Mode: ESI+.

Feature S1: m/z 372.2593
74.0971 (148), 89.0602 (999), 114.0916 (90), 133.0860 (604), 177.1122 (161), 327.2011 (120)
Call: Likely formula C16H34O8 ([M+NH4]+, ion C16H38NO8+). Confidence 0.97. Elutes at 2.5 min.
Peaks:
  89.0602 = C4H9O2+
  133.0860 = C6H13O3+
  177.1122 = C8H17O4+ loss of C8H21NO4
Ranked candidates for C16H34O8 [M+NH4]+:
  CCOCCOCCOCCOCCOCCOCCOCCO 30%
  other 70%

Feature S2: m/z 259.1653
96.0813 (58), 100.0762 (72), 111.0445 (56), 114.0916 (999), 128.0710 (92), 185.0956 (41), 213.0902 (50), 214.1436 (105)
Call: Likely formula C12H22N2O4 ([M+H]+, ion C12H23N2O4+). Confidence 0.88. Elutes at 2.4 min.
Peaks:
  96.0813 = C6H10N+ loss of C6H13NO4
  100.0762 = C5H10NO+ loss of C7H13NO3
  111.0445 = C6H7O2+ loss of C6H16N2O2
  114.0916 = C6H12NO+ loss of C6H11NO3
  128.0710 = C6H10NO2+ loss of C6H13NO2
  214.1436 = C11H20NO3+ loss of CH3NO

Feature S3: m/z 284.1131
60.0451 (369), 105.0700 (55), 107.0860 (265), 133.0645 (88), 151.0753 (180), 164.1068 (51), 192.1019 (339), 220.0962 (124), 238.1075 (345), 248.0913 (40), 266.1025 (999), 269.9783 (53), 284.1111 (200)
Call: Likely formula C13H17NO6 ([M+H]+, ion C13H18NO6+). Confidence 0.92. Elutes at 2.4 min.
Peaks:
  60.0451 = C2H6NO+
  105.0700 = C8H9+ loss of C5H9NO6
  107.0860 = C8H11+ loss of C5H7NO6
  133.0645 = C9H9O+ loss of C4H9NO5
  151.0753 = C9H11O2+ loss of C4H7NO4
  164.1068 = C10H14NO+ loss of C3H4O5
  192.1019 = C11H14NO2+ loss of C2H4O4
  238.1075 = C12H16NO4+ loss of CH2O2
  266.1025 = C13H16NO5+ loss of H2O
  284.1111 = C13H18NO6+ precursor

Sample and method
Source given for the study: environmental samples
MS platform: Q Exactive HF
Preparation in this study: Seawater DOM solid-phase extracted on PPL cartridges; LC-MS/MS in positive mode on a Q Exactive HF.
Sample: setting: incubation experiment E1; method: LC-MS/MS positive mode, Q Exactive HF; extract: PPL solid-phase extraction; material: seawater dissolved organic matter
Study: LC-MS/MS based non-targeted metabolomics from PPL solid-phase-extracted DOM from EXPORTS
